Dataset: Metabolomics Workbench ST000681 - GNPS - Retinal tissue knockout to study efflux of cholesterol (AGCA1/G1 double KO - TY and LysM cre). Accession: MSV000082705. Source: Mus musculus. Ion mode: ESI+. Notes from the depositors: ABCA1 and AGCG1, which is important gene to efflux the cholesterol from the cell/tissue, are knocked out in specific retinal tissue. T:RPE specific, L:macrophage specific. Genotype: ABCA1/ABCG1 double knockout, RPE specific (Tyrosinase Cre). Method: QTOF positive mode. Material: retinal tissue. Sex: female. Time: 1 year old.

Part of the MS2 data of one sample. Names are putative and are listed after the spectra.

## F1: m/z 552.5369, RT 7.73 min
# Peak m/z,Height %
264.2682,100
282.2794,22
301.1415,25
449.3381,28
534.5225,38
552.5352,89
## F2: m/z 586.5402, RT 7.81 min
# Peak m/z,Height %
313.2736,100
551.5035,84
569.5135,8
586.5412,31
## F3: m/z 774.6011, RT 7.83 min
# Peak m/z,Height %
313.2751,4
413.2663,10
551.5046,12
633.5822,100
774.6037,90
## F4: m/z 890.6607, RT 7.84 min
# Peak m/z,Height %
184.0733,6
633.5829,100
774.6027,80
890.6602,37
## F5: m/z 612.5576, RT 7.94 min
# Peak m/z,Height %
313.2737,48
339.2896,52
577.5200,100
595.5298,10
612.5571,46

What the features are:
F1 (552.5369): Head-group and chain ions give ceramide: Cer 18:1;O2/17:0, C35H69NO3, [M+H]+. Double-bond positions are not determined.
F2 (586.5402): Assigned ions: 551.5035 C35H67O4+, 313.2736 C19H37O3+. DG 16:0_16:0, C35H68O5, [M+NH4]+; diacylglycerol by its class-specific fragments.
F3 (774.6011): Lipid: PE 38:1 (C43H84NO8P, [M+H]+). Co-elutes with F4, which gives this ion as a fragment: possibly formed in the source.
F4 (890.6607): No annotation.
F5 (612.5576): Peaks explained: 595.5298 C37H71O5+, 577.5200 C37H69O4+, 339.2896 C21H39O3+, 313.2737 C19H37O3+. Head-group and chain ions give diacylglycerol: DG 16:0_18:1, C37H70O5, [M+NH4]+.
